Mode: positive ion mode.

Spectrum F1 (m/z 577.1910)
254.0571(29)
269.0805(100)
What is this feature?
The ion is C28H33O13+. Collision energy 27.5.
Assigned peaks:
269.0805 C16H13O4+
254.0571 C15H10O4+•

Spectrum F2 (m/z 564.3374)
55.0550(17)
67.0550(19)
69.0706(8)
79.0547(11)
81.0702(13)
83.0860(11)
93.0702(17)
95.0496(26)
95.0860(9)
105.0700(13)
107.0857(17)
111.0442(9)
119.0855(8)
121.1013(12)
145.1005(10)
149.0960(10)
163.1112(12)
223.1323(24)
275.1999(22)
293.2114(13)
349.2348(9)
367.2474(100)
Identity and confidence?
Ion C27H50NO11+, likely [M+NH4]+ of C27H46O11; structure open. Collision energy 27.5.
Assigned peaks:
367.2474 C21H35O5+
293.2114 C18H29O3+
223.1323 C13H19O3+
163.1112 C11H15O+
149.0960 C10H13O+
145.1005 C11H13+
121.1013 C9H13+
119.0855 C9H11+
111.0442 C6H7O2+
107.0857 C8H11+
105.0700 C8H9+
95.0860 C7H11+
95.0496 C6H7O+
93.0702 C7H9+
83.0860 C6H11+
81.0702 C6H9+
79.0547 C6H7+
69.0706 C5H9+
67.0550 C5H7+
55.0550 C4H7+

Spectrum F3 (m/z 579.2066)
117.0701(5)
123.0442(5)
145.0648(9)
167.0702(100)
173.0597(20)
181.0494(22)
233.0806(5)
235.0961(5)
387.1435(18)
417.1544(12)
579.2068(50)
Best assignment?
The ion is C28H35O13+. Collision energy 27.5.
Assigned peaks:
579.2068 C28H35O13+ (precursor)
417.1544 C22H25O8+
387.1435 C21H23O7+
235.0961 C13H15O4+
233.0806 C13H13O4+
181.0494 C9H9O4+
173.0597 C11H9O2+
167.0702 C9H11O3+
145.0648 C10H9O+
123.0442 C7H7O2+
117.0701 C9H9+

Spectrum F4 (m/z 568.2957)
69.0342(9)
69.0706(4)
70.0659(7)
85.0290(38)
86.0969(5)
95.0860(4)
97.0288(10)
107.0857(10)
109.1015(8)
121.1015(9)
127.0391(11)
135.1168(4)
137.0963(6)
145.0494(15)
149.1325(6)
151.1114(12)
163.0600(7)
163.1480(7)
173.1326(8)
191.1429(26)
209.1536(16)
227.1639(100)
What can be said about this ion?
Ion C25H46NO13+, likely [M+NH4]+ of C25H42O13; structure open. Collision energy 27.5.
Assigned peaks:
227.1639 C13H23O3+
209.1536 C13H21O2+
191.1429 C13H19O+
173.1326 C13H17+
163.1480 C12H19+
163.0600 C6H11O5+
151.1114 C10H15O+
149.1325 C11H17+
145.0494 C6H9O4+
137.0963 C9H13O+
135.1168 C10H15+
127.0391 C6H7O3+
121.1015 C9H13+
109.1015 C8H13+
107.0857 C8H11+
97.0288 C5H5O2+
95.0860 C7H11+
85.0290 C4H5O2+
69.0706 C5H9+
69.0342 C4H5O+

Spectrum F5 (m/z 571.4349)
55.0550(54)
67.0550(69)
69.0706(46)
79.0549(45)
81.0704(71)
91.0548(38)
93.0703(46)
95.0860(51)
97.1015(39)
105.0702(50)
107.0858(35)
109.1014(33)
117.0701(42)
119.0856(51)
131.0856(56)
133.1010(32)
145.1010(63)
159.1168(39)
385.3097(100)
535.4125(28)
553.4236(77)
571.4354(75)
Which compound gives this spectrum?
The ion is C36H59O5+. Collision energy 27.5.
Assigned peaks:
571.4354 C36H59O5+ (precursor)
385.3097 C26H41O2+
159.1168 C12H15+
145.1010 C11H13+
133.1010 C10H13+
131.0856 C10H11+
119.0856 C9H11+
117.0701 C9H9+
109.1014 C8H13+
107.0858 C8H11+
105.0702 C8H9+
97.1015 C7H13+
95.0860 C7H11+
93.0703 C7H9+
91.0548 C7H7+
81.0704 C6H9+
79.0549 C6H7+
69.0706 C5H9+
67.0550 C5H7+
55.0550 C4H7+

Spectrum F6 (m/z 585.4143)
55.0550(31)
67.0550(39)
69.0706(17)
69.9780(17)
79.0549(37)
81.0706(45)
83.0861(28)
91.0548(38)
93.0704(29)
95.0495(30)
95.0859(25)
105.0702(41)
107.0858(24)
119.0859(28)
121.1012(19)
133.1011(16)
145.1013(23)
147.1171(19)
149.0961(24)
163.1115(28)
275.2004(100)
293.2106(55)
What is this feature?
The ion is C36H57O6+. Collision energy 27.5.
Assigned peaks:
293.2106 C18H29O3+
275.2004 C18H27O2+
163.1115 C11H15O+
149.0961 C10H13O+
147.1171 C11H15+
145.1013 C11H13+
133.1011 C10H13+
121.1012 C9H13+
119.0859 C9H11+
107.0858 C8H11+
105.0702 C8H9+
95.0859 C7H11+
95.0495 C6H7O+
93.0704 C7H9+
91.0548 C7H7+
83.0861 C6H11+
81.0706 C6H9+
79.0549 C6H7+
69.0706 C5H9+
67.0550 C5H7+
55.0550 C4H7+

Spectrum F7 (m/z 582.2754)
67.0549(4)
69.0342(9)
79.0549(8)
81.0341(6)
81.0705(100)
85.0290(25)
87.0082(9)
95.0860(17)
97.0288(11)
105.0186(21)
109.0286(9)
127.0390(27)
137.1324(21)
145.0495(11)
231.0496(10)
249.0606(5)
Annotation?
Ion C25H44NO14+, likely [M+NH4]+ of C25H40O14; structure open. Collision energy 27.5.
Assigned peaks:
249.0606 C9H13O8+
231.0496 C9H11O7+
145.0495 C6H9O4+
137.1324 C10H17+
127.0390 C6H7O3+
109.0286 C6H5O2+
105.0186 C3H5O4+
97.0288 C5H5O2+
95.0860 C7H11+
87.0082 C3H3O3+
85.0290 C4H5O2+
81.0705 C6H9+
81.0341 C5H5O+
79.0549 C6H7+
69.0342 C4H5O+
67.0549 C5H7+

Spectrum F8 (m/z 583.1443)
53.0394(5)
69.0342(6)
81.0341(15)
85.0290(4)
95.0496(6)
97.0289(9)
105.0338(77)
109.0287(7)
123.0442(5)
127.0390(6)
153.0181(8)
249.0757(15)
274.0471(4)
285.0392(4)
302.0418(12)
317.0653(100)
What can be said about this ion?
Ion C29H27O13+, likely [M+H]+ of C29H26O13; structure open. Collision energy 27.5.
Assigned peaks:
317.0653 C16H13O7+
302.0418 C15H10O7+•
285.0392 C15H9O6+
249.0757 C13H13O5+
153.0181 C7H5O4+
127.0390 C6H7O3+
123.0442 C7H7O2+
109.0287 C6H5O2+
105.0338 C7H5O+
97.0289 C5H5O2+
95.0496 C6H7O+
85.0290 C4H5O2+
81.0341 C5H5O+
69.0342 C4H5O+
53.0394 C4H5+
Possible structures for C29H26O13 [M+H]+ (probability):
COc1cc(-c2oc3cc(O)cc(O)c3c(=O)c2OC2OC(COC(=O)c3ccccc3)C(O)C(O)C2O)ccc1O (in silico), p=0.21
not listed, p=0.79

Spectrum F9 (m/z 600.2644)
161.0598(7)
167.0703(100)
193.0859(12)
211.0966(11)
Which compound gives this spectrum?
Ion C28H42NO13+, likely [M+NH4]+ of C28H38O13; structure open. Collision energy 27.5.
Assigned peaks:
211.0966 C11H15O4+
193.0859 C11H13O3+
167.0703 C9H11O3+
161.0598 C10H9O2+
Possible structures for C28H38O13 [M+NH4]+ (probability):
COc1cc(C=CCO)cc(OC)c1OC(CO)Cc1cc(OC)c(OC2OC(CO)C(O)C(O)C2O)c(OC)c1 (in silico), p=0.07
COc1cc(CC(COC2OC(CO)C(O)C(O)C2O)Oc2c(OC)cc(C=CCO)cc2OC)cc(OC)c1O (in silico), p=0.04
not listed, p=0.89

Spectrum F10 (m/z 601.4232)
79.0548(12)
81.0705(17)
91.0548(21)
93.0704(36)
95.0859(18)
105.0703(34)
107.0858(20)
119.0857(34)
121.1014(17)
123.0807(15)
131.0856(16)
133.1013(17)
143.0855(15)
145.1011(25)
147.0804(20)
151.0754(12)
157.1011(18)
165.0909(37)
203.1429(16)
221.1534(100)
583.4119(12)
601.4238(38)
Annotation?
The ion is C40H57O4+. Class: Prenol lipids. Collision energy 27.5.
Assigned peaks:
601.4238 C40H57O4+ (precursor)
221.1534 C14H21O2+
203.1429 C14H19O+
165.0909 C10H13O2+
157.1011 C12H13+
151.0754 C9H11O2+
147.0804 C10H11O+
145.1011 C11H13+
143.0855 C11H11+
133.1013 C10H13+
131.0856 C10H11+
123.0807 C8H11O+
121.1014 C9H13+
119.0857 C9H11+
107.0858 C8H11+
105.0703 C8H9+
95.0859 C7H11+
93.0704 C7H9+
91.0548 C7H7+
81.0705 C6H9+
79.0548 C6H7+

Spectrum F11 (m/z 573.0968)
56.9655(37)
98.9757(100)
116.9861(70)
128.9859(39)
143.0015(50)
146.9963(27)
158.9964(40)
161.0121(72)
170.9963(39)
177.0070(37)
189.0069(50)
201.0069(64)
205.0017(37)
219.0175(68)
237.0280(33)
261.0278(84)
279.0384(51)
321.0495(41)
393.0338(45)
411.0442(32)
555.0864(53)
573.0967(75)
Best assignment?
Formula C19H16ClF3N10O6 ([M+H]+), rings plus double bonds: 15. No structure assigned. Collision energy 27.5.
Assigned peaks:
573.0967 C19H17ClF3N10O6+ (precursor)
555.0864 C19H15ClF3N10O5+ (loss of H2O)
411.0442 C13H7ClF3N10O+
393.0338 C13H5ClF3N10+

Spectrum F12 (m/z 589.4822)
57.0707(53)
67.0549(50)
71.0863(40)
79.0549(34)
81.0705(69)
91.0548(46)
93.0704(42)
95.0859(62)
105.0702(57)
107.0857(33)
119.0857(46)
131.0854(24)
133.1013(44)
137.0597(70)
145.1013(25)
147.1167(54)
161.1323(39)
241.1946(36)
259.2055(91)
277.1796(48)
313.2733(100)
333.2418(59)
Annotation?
Ion C37H65O5+; neutral C37H64O5, RDBE 6; structure open. Collision energy 27.5.
Assigned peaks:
333.2418 C21H33O3+
313.2733 C19H37O3+
277.1796 C17H25O3+
259.2055 C18H27O+
241.1946 C18H25+
161.1323 C12H17+
147.1167 C11H15+
145.1013 C11H13+
137.0597 C8H9O2+
133.1013 C10H13+
131.0854 C10H11+
119.0857 C9H11+
107.0857 C8H11+
105.0702 C8H9+
95.0859 C7H11+
93.0704 C7H9+
91.0548 C7H7+
81.0705 C6H9+
79.0549 C6H7+
71.0863 C5H11+
67.0549 C5H7+
57.0707 C4H9+

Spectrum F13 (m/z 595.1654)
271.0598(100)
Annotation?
The ion is C27H31O15+. Collision energy 27.5.
Assigned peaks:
271.0598 C15H11O5+

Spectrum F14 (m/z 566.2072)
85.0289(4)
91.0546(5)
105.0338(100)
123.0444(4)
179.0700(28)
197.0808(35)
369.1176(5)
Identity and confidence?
Best ion formula, uncertain: C23H36NO15+. Collision energy 27.5.
Assigned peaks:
369.1176 C17H21O9+
197.0808 C10H13O4+
179.0700 C10H11O3+
123.0444 C7H7O2+
105.0338 C7H5O+
91.0546 C7H7+
85.0289 C4H5O2+

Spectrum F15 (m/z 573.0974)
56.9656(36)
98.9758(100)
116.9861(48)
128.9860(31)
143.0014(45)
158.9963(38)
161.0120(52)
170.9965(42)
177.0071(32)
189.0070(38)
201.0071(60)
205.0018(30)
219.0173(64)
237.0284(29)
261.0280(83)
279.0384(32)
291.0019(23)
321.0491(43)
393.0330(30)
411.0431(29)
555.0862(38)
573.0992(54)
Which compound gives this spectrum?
Level 4: C19H16ClF3N10O6 | [M+H]+. Collision energy 27.5.
Assigned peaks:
573.0992 C19H17ClF3N10O6+ (precursor)
555.0862 C19H15ClF3N10O5+ (loss of H2O)

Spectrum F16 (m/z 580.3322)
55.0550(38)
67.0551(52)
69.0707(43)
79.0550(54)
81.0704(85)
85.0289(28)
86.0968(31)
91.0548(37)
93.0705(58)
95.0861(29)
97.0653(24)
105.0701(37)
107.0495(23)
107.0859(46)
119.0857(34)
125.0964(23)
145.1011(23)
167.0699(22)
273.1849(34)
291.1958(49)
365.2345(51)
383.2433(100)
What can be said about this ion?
The ion is C27H50NO12+. Collision energy 27.5.
Assigned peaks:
383.2433 C21H35O6+
291.1958 C18H27O3+
273.1849 C18H25O2+
167.0699 C9H11O3+
145.1011 C11H13+
125.0964 C8H13O+
119.0857 C9H11+
107.0859 C8H11+
107.0495 C7H7O+
105.0701 C8H9+
97.0653 C6H9O+
95.0861 C7H11+
93.0705 C7H9+
91.0548 C7H7+
85.0289 C4H5O2+
81.0704 C6H9+
79.0550 C6H7+
69.0707 C5H9+
67.0551 C5H7+
55.0550 C4H7+

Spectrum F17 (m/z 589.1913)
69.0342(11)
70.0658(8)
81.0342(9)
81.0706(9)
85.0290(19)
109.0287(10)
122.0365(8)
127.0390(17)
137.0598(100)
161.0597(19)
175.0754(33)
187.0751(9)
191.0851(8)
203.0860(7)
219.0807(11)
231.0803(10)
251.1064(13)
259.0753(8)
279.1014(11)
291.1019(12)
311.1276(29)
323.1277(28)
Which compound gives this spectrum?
The ion is C29H33O13+. Collision energy 27.5.
Assigned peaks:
323.1277 C20H19O4+
311.1276 C19H19O4+
291.1019 C19H15O3+
279.1014 C18H15O3+
259.0753 C18H11O2+
251.1064 C17H15O2+
231.0803 C17H11O+
219.0807 C16H11O+
203.0860 C16H11+
191.0851 C15H11+
187.0751 C12H11O2+
175.0754 C11H11O2+
161.0597 C10H9O2+
137.0598 C8H9O2+
127.0390 C6H7O3+
109.0287 C6H5O2+
85.0290 C4H5O2+
81.0706 C6H9+
81.0342 C5H5O+
69.0342 C4H5O+

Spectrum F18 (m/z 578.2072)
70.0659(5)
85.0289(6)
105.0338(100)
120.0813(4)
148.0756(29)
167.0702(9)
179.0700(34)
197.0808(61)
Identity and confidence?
Level 4: C24H36NO15+. Collision energy 27.5.
Assigned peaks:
197.0808 C10H13O4+
179.0700 C10H11O3+
167.0702 C9H11O3+
105.0338 C7H5O+
85.0289 C4H5O2+

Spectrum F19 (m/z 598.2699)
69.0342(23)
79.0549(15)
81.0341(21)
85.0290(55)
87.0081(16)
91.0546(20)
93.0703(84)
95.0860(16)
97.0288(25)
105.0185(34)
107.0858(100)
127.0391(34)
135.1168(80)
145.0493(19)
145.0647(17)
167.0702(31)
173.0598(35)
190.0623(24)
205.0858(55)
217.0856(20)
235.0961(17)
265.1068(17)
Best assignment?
The ion is C25H44NO15+. Collision energy 27.5.
Assigned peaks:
265.1068 C14H17O5+
235.0961 C13H15O4+
217.0856 C13H13O3+
205.0858 C12H13O3+
190.0623 C11H10O3+•
173.0598 C11H9O2+
167.0702 C9H11O3+
145.0647 C10H9O+
145.0493 C6H9O4+
135.1168 C10H15+
127.0391 C6H7O3+
107.0858 C8H11+
105.0185 C3H5O4+
97.0288 C5H5O2+
95.0860 C7H11+
93.0703 C7H9+
91.0546 C7H7+
87.0081 C3H3O3+
85.0290 C4H5O2+
81.0341 C5H5O+
79.0549 C6H7+
69.0342 C4H5O+

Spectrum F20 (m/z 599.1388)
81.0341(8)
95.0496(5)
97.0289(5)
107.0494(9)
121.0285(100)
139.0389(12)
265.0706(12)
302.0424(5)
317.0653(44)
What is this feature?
The ion is C29H27O14+. Class: Flavonoids. Collision energy 27.5.
Assigned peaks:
317.0653 C16H13O7+
265.0706 C13H13O6+
139.0389 C7H7O3+
121.0285 C7H5O2+
107.0494 C7H7O+
97.0289 C5H5O2+
95.0496 C6H7O+
81.0341 C5H5O+

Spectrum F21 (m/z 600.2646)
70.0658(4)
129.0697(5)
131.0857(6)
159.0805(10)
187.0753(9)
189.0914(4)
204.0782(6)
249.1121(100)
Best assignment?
Ion C28H42NO13+, likely [M+NH4]+ of C28H38O13; structure open. Collision energy 27.5.
Assigned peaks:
249.1121 C14H17O4+
189.0914 C12H13O2+
187.0753 C12H11O2+
159.0805 C11H11O+
131.0857 C10H11+
129.0697 C10H9+
Possible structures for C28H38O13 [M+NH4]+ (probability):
Lyoniresinol 9'-glucoside, COc1cc(C2c3c(cc(OC)c(O)c3OC)CC(CO)C2COC2OC(CO)C(O)C(O)C2O)cc(OC)c1O, p=0.26
Lyoniresinol 9-glucoside, COc1cc(C2c3c(cc(OC)c(O)c3OC)CC(COC3OC(CO)C(O)C(O)C3O)C2CO)cc(OC)c1O, p=0.07
not listed, p=0.67

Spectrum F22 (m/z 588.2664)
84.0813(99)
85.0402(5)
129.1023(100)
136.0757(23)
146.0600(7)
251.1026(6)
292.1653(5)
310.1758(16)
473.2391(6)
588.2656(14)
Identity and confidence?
Ion C28H38N5O9+, likely [M+H]+ of C28H37N5O9; structure open. Collision energy 27.5.
Assigned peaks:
588.2656 C28H38N5O9+ (precursor)
473.2391 C24H33N4O6+
310.1758 C15H24N3O4+
292.1653 C15H22N3O3+
251.1026 C12H15N2O4+
146.0600 C9H8NO+
136.0757 C8H10NO+
129.1023 C6H13N2O+
85.0402 C3H5N2O+
84.0813 C5H10N+
Possible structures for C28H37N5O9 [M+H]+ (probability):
NCCCCC(NC(=O)C(Cc1ccc(O)cc1)NC(=O)C(N)CC(=O)O)C(=O)NC(Cc1ccc(O)cc1)C(=O)O (in silico), p=0.11
NCCCCC(NC(=O)C(Cc1ccc(O)cc1)NC(=O)C(Cc1ccc(O)cc1)NC(=O)C(N)CC(=O)O)C(=O)O (in silico), p=0.03
not listed, p=0.86

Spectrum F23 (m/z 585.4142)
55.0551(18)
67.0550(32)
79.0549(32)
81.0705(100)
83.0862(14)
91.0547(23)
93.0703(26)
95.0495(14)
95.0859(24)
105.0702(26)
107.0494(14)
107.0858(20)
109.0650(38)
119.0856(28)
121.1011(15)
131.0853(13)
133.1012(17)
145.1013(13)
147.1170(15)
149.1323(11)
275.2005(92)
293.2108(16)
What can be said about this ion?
The ion is C36H57O6+. Collision energy 27.5.
Assigned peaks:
293.2108 C18H29O3+
275.2005 C18H27O2+
149.1323 C11H17+
147.1170 C11H15+
145.1013 C11H13+
133.1012 C10H13+
131.0853 C10H11+
121.1011 C9H13+
119.0856 C9H11+
109.0650 C7H9O+
107.0858 C8H11+
107.0494 C7H7O+
105.0702 C8H9+
95.0859 C7H11+
95.0495 C6H7O+
93.0703 C7H9+
91.0547 C7H7+
83.0862 C6H11+
81.0705 C6H9+
79.0549 C6H7+
67.0550 C5H7+
55.0551 C4H7+

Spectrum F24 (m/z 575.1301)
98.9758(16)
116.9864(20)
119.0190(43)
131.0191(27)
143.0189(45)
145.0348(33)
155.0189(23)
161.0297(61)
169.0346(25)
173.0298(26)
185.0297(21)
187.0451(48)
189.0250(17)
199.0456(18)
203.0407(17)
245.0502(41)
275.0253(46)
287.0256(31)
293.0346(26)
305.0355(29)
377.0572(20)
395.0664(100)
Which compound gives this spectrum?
No confident match or formula. Collision energy 27.5.

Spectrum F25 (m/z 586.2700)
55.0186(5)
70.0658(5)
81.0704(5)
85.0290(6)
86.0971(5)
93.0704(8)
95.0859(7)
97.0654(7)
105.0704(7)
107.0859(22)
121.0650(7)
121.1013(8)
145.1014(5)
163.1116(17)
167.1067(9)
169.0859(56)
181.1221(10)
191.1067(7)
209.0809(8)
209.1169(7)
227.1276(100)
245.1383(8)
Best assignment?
Ion C24H44NO15+, likely [M+NH4]+ of C24H40O15; structure open. Collision energy 27.5.
Assigned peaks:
245.1383 C12H21O5+
227.1276 C12H19O4+
209.1169 C12H17O3+
209.0809 C11H13O4+
191.1067 C12H15O2+
181.1221 C11H17O2+
169.0859 C9H13O3+
167.1067 C10H15O2+
163.1116 C11H15O+
145.1014 C11H13+
121.1013 C9H13+
121.0650 C8H9O+
107.0859 C8H11+
105.0704 C8H9+
97.0654 C6H9O+
95.0859 C7H11+
93.0704 C7H9+
85.0290 C4H5O2+
81.0704 C6H9+
55.0186 C3H3O+

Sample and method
Organism listed for the study: Opuntia dillenii
Instrument: Q Exactive
Dataset: Reference metabolome of Opuntia dillenii, several tissues, redundant spectra removed
